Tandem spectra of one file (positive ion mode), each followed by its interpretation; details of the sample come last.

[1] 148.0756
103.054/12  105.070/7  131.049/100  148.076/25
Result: The ion is C9H10NO+. Class: Cinnamic acids and derivatives. Confidence 1.00. Elutes at 121 s.
Peak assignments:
148.076: C9H10NO+ (precursor)
131.049: C9H7O+
105.070: C8H9+
103.054: C8H7+

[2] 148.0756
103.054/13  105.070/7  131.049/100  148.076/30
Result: The ion is C9H10NO+. Class: Cinnamic acids and derivatives. Confidence 1.00. Elutes at 122 s.
Peak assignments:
148.076: C9H10NO+ (precursor)
131.049: C9H7O+
105.070: C8H9+
103.054: C8H7+

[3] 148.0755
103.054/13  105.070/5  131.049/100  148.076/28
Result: The ion is C9H10NO+. Class: Cinnamic acids and derivatives. Confidence 1.00. Elutes at 124 s.
Peak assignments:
148.076: C9H10NO+ (precursor)
131.049: C9H7O+
105.070: C8H9+
103.054: C8H7+

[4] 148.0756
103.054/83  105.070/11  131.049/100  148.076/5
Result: The ion is C9H10NO+. Class: Cinnamic acids and derivatives. Confidence 1.00. Elutes at 125 s.
Peak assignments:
148.076: C9H10NO+ (precursor)
131.049: C9H7O+
105.070: C8H9+
103.054: C8H7+

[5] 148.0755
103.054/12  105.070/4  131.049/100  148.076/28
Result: The ion is C9H10NO+. Class: Cinnamic acids and derivatives. Confidence 1.00. Elutes at 125 s.
Peak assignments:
148.076: C9H10NO+ (precursor)
131.049: C9H7O+
105.070: C8H9+
103.054: C8H7+

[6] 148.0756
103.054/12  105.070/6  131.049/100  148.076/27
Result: The ion is C9H10NO+. Class: Cinnamic acids and derivatives. Confidence 1.00. Elutes at 127 s.
Peak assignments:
148.076: C9H10NO+ (precursor)
131.049: C9H7O+
105.070: C8H9+
103.054: C8H7+

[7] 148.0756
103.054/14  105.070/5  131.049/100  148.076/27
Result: The ion is C9H10NO+. Class: Cinnamic acids and derivatives. Confidence 1.00. Elutes at 128 s.
Peak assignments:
148.076: C9H10NO+ (precursor)
131.049: C9H7O+
105.070: C8H9+
103.054: C8H7+

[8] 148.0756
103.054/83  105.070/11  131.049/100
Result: The ion is C9H10NO+. Class: Cinnamic acids and derivatives. Confidence 1.00. Elutes at 129 s.
Peak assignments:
131.049: C9H7O+
105.070: C8H9+
103.054: C8H7+

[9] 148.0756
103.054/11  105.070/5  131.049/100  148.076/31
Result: The ion is C9H10NO+. Class: Cinnamic acids and derivatives. Confidence 1.00. Elutes at 129 s.
Peak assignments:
148.076: C9H10NO+ (precursor)
131.049: C9H7O+
105.070: C8H9+
103.054: C8H7+

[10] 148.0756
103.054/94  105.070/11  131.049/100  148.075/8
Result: The ion is C9H10NO+. Class: Cinnamic acids and derivatives. Confidence 1.00. Elutes at 131 s.
Peak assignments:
148.075: C9H10NO+ (precursor)
131.049: C9H7O+
105.070: C8H9+
103.054: C8H7+

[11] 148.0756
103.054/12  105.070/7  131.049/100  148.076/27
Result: The ion is C9H10NO+. Class: Cinnamic acids and derivatives. Confidence 1.00. Elutes at 131 s.
Peak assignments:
148.076: C9H10NO+ (precursor)
131.049: C9H7O+
105.070: C8H9+
103.054: C8H7+

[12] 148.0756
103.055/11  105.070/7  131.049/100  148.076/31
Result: The ion is C9H10NO+. Class: Cinnamic acids and derivatives. Confidence 1.00. Elutes at 132 s.
Peak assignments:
148.076: C9H10NO+ (precursor)
131.049: C9H7O+
105.070: C8H9+
103.055: C8H7+

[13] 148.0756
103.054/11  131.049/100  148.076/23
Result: The ion is C9H10NO+. Class: Cinnamic acids and derivatives. Confidence 1.00. Elutes at 134 s.
Peak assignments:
148.076: C9H10NO+ (precursor)
131.049: C9H7O+
103.054: C8H7+

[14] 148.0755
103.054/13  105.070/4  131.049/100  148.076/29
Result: The ion is C9H10NO+. Class: Cinnamic acids and derivatives. Confidence 1.00. Elutes at 137 s.
Peak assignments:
148.076: C9H10NO+ (precursor)
131.049: C9H7O+
105.070: C8H9+
103.054: C8H7+

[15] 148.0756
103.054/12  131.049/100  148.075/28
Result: The ion is C9H10NO+. Class: Cinnamic acids and derivatives. Confidence 1.00. Elutes at 138 s.
Peak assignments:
148.075: C9H10NO+ (precursor)
131.049: C9H7O+
103.054: C8H7+

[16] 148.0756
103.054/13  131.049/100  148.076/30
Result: The ion is C9H10NO+. Class: Cinnamic acids and derivatives. Confidence 1.00. Elutes at 140 s.
Peak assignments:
148.076: C9H10NO+ (precursor)
131.049: C9H7O+
103.054: C8H7+

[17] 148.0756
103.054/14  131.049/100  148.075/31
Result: The ion is C9H10NO+. Class: Cinnamic acids and derivatives. Confidence 1.00. Elutes at 141 s.
Peak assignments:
148.075: C9H10NO+ (precursor)
131.049: C9H7O+
103.054: C8H7+

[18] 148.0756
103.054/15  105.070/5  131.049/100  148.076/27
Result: The ion is C9H10NO+. Class: Cinnamic acids and derivatives. Confidence 1.00. Elutes at 142 s.
Peak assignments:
148.076: C9H10NO+ (precursor)
131.049: C9H7O+
105.070: C8H9+
103.054: C8H7+

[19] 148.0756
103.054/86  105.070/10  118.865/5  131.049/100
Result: The ion is C9H10NO+. Class: Cinnamic acids and derivatives. Confidence 1.00. Elutes at 145 s.
Peak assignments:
131.049: C9H7O+
105.070: C8H9+
103.054: C8H7+

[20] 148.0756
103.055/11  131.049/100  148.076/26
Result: The ion is C9H10NO+. Class: Cinnamic acids and derivatives. Confidence 1.00. Elutes at 147 s.
Peak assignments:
148.076: C9H10NO+ (precursor)
131.049: C9H7O+
103.055: C8H7+

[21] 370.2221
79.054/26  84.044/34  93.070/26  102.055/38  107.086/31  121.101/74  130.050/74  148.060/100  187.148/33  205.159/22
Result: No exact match. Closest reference: 3-hydroxytetradecanoyl glutamic acid, CCCCCCCCCCCC(O)CC(=O)NC(CCC(=O)O)C(=O)O ([M+H]+ 374.2537), shifted by -4.0313 (-H4). Likely C19H31NO6, observed as [M+H]+. Treat the relationship as a lead only. Elutes at 245 s.
Peak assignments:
205.159: C14H21O+
187.148: C14H19+
148.060: C5H10NO4+
130.050: C5H8NO3+
121.101: C9H13+
107.086: C8H11+
102.055: C4H8NO2+
93.070: C7H9+
84.044: C4H6NO+
79.054: C6H7+

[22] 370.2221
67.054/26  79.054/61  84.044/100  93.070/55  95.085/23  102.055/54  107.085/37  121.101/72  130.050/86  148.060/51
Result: Ion C19H32NO6+, likely [M+H]+ of C19H31NO6; structure open. Class: Carboxylic acids and derivatives. Confidence 0.77. Elutes at 245 s.
Peak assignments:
148.060: C5H10NO4+
130.050: C5H8NO3+
121.101: C9H13+
107.085: C8H11+
102.055: C4H8NO2+
95.085: C7H11+
93.070: C7H9+
84.044: C4H6NO+
79.054: C6H7+
67.054: C5H7+

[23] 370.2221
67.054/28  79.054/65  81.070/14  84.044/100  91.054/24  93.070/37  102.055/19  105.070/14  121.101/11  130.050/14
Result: The ion is C19H32NO6+. Class: Carboxylic acids and derivatives. Confidence 1.00. Elutes at 245 s.
Peak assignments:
130.050: C5H8NO3+
121.101: C9H13+
105.070: C8H9+
102.055: C4H8NO2+
93.070: C7H9+
91.054: C7H7+
84.044: C4H6NO+
81.070: C6H9+
79.054: C6H7+
67.054: C5H7+

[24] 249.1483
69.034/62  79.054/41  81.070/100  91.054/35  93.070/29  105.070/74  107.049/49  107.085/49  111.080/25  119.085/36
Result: Ion C15H21O3+, likely [M+H]+ of C15H20O3; structure open. Class: Prenol lipids. Confidence 0.94. Elutes at 246 s.
Peak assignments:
119.085: C9H11+
111.080: C7H11O+
107.085: C8H11+
107.049: C7H7O+
105.070: C8H9+
93.070: C7H9+
91.054: C7H7+
81.070: C6H9+
79.054: C6H7+
69.034: C4H5O+
Candidates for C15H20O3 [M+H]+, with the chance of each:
Rupestonic acid, C=C(C(=O)O)C1CCC(C)C2CC(=O)C(C)=C2C1, p=0.07
2-oxoeremophila-1(10),11(13)-dien-12-oic acid, C=C(C(=O)O)C1CCC2=CC(=O)CC(C)C2(C)C1, p=0.04
not listed, p=0.89

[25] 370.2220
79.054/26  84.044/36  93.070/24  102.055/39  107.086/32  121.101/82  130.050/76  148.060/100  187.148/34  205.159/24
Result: Level 3: related to the [M+H-H2O]+ ion of 3-hydroxylauroyl glutamic acid, CCCCCCCCCC(O)CC(=O)NC(CCC(=O)O)C(=O)O, with +C2H2O (+42.0106 Da). Ion formula C19H32NO6+. The formula is firmer than the structure. Elutes at 246 s.
Peak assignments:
205.159: C14H21O+
148.060: C5H10NO4+
130.050: C5H8NO3+
121.101: C9H13+
107.086: C8H11+
102.055: C4H8NO2+
93.070: C7H9+
84.044: C4H6NO+
79.054: C6H7+

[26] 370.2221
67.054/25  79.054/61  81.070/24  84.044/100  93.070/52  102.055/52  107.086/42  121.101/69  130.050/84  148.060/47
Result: Ion C19H32NO6+, likely [M+H]+ of C19H31NO6; structure open. Class: Carboxylic acids and derivatives. Confidence 0.77. Elutes at 246 s.
Peak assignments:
148.060: C5H10NO4+
130.050: C5H8NO3+
121.101: C9H13+
107.086: C8H11+
102.055: C4H8NO2+
93.070: C7H9+
84.044: C4H6NO+
81.070: C6H9+
79.054: C6H7+
67.054: C5H7+

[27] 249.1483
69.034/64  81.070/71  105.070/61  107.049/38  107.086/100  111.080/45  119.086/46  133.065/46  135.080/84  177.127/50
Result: C15H20O3, seen as [M+H]+. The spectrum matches Rupestonic acid, C=C(C(=O)O)C1CCC(C)C2CC(=O)C(C)=C2C1 (MSI level 2). Compound class: Prenol lipids. Elutes at 246 s.
Peak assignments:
177.127: C12H17O+
135.080: C9H11O+
119.086: C9H11+
111.080: C7H11O+
107.086: C8H11+
105.070: C8H9+
81.070: C6H9+
69.034: C4H5O+

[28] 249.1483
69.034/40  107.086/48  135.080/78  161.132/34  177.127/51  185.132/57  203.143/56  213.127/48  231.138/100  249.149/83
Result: Ion C15H21O3+, likely [M+H]+ of C15H20O3; structure open. Class: Prenol lipids. Confidence 0.96. Elutes at 247 s.
Peak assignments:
249.149: C15H21O3+ (precursor)
231.138: C15H19O2+
213.127: C15H17O+
203.143: C14H19O+
185.132: C14H17+
177.127: C12H17O+
161.132: C12H17+
135.080: C9H11O+
107.086: C8H11+
69.034: C4H5O+
Candidates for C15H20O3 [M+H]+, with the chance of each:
Rupestonic acid, C=C(C(=O)O)C1CCC(C)C2CC(=O)C(C)=C2C1, p=0.47
2-oxoeremophila-1(10),11(13)-dien-12-oic acid, C=C(C(=O)O)C1CCC2=CC(=O)CC(C)C2(C)C1, p=0.10
C=C(C(=O)O)C1CCCC2(C)CC(=O)C(C)=C2C1, p=0.08
Pterodonoic acid, C=C(C(=O)O)C1CCC2(C)CCC(=O)C(C)=C2C1, p=0.06
not listed, p=0.29

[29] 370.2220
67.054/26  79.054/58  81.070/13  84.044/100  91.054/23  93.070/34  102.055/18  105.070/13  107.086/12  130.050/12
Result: The ion is C19H32NO6+. Class: Carboxylic acids and derivatives. Confidence 1.00. Elutes at 247 s.
Peak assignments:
130.050: C5H8NO3+
107.086: C8H11+
105.070: C8H9+
102.055: C4H8NO2+
93.070: C7H9+
91.054: C7H7+
84.044: C4H6NO+
81.070: C6H9+
79.054: C6H7+
67.054: C5H7+

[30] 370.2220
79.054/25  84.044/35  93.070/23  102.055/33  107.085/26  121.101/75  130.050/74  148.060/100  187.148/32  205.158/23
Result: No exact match. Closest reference: 3-hydroxytetradecanoyl glutamic acid, CCCCCCCCCCCC(O)CC(=O)NC(CCC(=O)O)C(=O)O ([M+H]+ 374.2537), shifted by -4.0313 (-H4). Ion C19H32NO6+, neutral C19H31NO6. The formula is firmer than the structure. Elutes at 247 s.
Peak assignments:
205.158: C14H21O+
187.148: C14H19+
148.060: C5H10NO4+
130.050: C5H8NO3+
121.101: C9H13+
107.085: C8H11+
102.055: C4H8NO2+
93.070: C7H9+
84.044: C4H6NO+
79.054: C6H7+

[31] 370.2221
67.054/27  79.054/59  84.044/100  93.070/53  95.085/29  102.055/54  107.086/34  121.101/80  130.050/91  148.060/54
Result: Ion C19H32NO6+, likely [M+H]+ of C19H31NO6; structure open. Class: Carboxylic acids and derivatives. Confidence 0.77. Elutes at 247 s.
Peak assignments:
148.060: C5H10NO4+
130.050: C5H8NO3+
121.101: C9H13+
107.086: C8H11+
102.055: C4H8NO2+
95.085: C7H11+
93.070: C7H9+
84.044: C4H6NO+
79.054: C6H7+
67.054: C5H7+

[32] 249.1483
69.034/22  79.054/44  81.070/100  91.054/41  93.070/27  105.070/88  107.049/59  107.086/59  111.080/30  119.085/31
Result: Ion C15H21O3+, likely [M+H]+ of C15H20O3; structure open. Class: Prenol lipids. Confidence 0.94. Elutes at 248 s.
Peak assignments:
119.085: C9H11+
111.080: C7H11O+
107.086: C8H11+
107.049: C7H7O+
105.070: C8H9+
93.070: C7H9+
91.054: C7H7+
81.070: C6H9+
79.054: C6H7+
69.034: C4H5O+
Candidates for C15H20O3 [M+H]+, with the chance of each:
Rupestonic acid, C=C(C(=O)O)C1CCC(C)C2CC(=O)C(C)=C2C1, p=0.07
2-oxoeremophila-1(10),11(13)-dien-12-oic acid, C=C(C(=O)O)C1CCC2=CC(=O)CC(C)C2(C)C1, p=0.04
not listed, p=0.89

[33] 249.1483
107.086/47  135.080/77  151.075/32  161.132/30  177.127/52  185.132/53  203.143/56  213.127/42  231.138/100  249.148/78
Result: Ion C15H21O3+, likely [M+H]+ of C15H20O3; structure open. Class: Prenol lipids. Confidence 0.96. Elutes at 248 s.
Peak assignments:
249.148: C15H21O3+ (precursor)
231.138: C15H19O2+
213.127: C15H17O+
203.143: C14H19O+
185.132: C14H17+
177.127: C12H17O+
161.132: C12H17+
151.075: C9H11O2+
135.080: C9H11O+
107.086: C8H11+
Candidates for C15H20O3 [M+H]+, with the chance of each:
Rupestonic acid, C=C(C(=O)O)C1CCC(C)C2CC(=O)C(C)=C2C1, p=0.47
2-oxoeremophila-1(10),11(13)-dien-12-oic acid, C=C(C(=O)O)C1CCC2=CC(=O)CC(C)C2(C)C1, p=0.10
C=C(C(=O)O)C1CCCC2(C)CC(=O)C(C)=C2C1, p=0.08
Pterodonoic acid, C=C(C(=O)O)C1CCC2(C)CCC(=O)C(C)=C2C1, p=0.06
not listed, p=0.29

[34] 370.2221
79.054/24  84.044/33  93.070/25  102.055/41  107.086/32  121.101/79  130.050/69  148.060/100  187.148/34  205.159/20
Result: Level 3: related to the [M+H]+ ion of 3-hydroxytetradecanoyl glutamic acid, CCCCCCCCCCCC(O)CC(=O)NC(CCC(=O)O)C(=O)O, with -H4 (-4.0313 Da). Ion C19H32NO6+, neutral C19H31NO6. The link is tentative. Elutes at 248 s.
Peak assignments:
205.159: C14H21O+
187.148: C14H19+
148.060: C5H10NO4+
130.050: C5H8NO3+
121.101: C9H13+
107.086: C8H11+
102.055: C4H8NO2+
93.070: C7H9+
84.044: C4H6NO+
79.054: C6H7+

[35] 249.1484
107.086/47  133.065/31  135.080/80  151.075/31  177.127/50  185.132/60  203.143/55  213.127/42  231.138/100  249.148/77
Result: Ion C15H21O3+, likely [M+H]+ of C15H20O3; structure open. Class: Prenol lipids. Confidence 0.96. Elutes at 249 s.
Peak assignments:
249.148: C15H21O3+ (precursor)
231.138: C15H19O2+
213.127: C15H17O+
203.143: C14H19O+
185.132: C14H17+
177.127: C12H17O+
151.075: C9H11O2+
135.080: C9H11O+
133.065: C9H9O+
107.086: C8H11+
Candidates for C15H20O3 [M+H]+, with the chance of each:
Rupestonic acid, C=C(C(=O)O)C1CCC(C)C2CC(=O)C(C)=C2C1, p=0.47
2-oxoeremophila-1(10),11(13)-dien-12-oic acid, C=C(C(=O)O)C1CCC2=CC(=O)CC(C)C2(C)C1, p=0.10
C=C(C(=O)O)C1CCCC2(C)CC(=O)C(C)=C2C1, p=0.08
Pterodonoic acid, C=C(C(=O)O)C1CCC2(C)CCC(=O)C(C)=C2C1, p=0.06
not listed, p=0.29

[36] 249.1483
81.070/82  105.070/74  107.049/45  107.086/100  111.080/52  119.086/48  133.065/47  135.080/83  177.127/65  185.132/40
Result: Ion C15H21O3+, likely [M+H]+ of C15H20O3; structure open. Class: Prenol lipids. Confidence 0.93. Elutes at 249 s.
Peak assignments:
185.132: C14H17+
177.127: C12H17O+
135.080: C9H11O+
133.065: C9H9O+
119.086: C9H11+
111.080: C7H11O+
107.086: C8H11+
107.049: C7H7O+
105.070: C8H9+
81.070: C6H9+
Candidates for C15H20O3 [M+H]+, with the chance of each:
Rupestonic acid, C=C(C(=O)O)C1CCC(C)C2CC(=O)C(C)=C2C1, p=0.07
2-oxoeremophila-1(10),11(13)-dien-12-oic acid, C=C(C(=O)O)C1CCC2=CC(=O)CC(C)C2(C)C1, p=0.04
not listed, p=0.89

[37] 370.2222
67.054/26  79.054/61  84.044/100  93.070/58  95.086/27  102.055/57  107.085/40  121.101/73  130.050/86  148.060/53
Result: Ion C19H32NO6+, likely [M+H]+ of C19H31NO6; structure open. Class: Carboxylic acids and derivatives. Confidence 0.77. Elutes at 249 s.
Peak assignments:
148.060: C5H10NO4+
130.050: C5H8NO3+
121.101: C9H13+
107.085: C8H11+
102.055: C4H8NO2+
95.086: C7H11+
93.070: C7H9+
84.044: C4H6NO+
79.054: C6H7+
67.054: C5H7+

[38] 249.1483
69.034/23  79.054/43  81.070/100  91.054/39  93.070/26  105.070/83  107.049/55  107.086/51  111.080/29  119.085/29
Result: Ion C15H21O3+, likely [M+H]+ of C15H20O3; structure open. Class: Prenol lipids. Confidence 0.94. Elutes at 249 s.
Peak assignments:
119.085: C9H11+
111.080: C7H11O+
107.086: C8H11+
107.049: C7H7O+
105.070: C8H9+
93.070: C7H9+
91.054: C7H7+
81.070: C6H9+
79.054: C6H7+
69.034: C4H5O+
Candidates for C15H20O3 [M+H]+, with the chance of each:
Rupestonic acid, C=C(C(=O)O)C1CCC(C)C2CC(=O)C(C)=C2C1, p=0.07
2-oxoeremophila-1(10),11(13)-dien-12-oic acid, C=C(C(=O)O)C1CCC2=CC(=O)CC(C)C2(C)C1, p=0.04
not listed, p=0.89

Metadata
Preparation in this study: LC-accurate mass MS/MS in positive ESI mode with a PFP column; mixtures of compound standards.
Sample metadata: method: positive ESI, PFP column; material: mixture of reference compounds (metabolites and exposome chemicals); run type: standard
Title: 2022 CASMI Contest - Raw Data
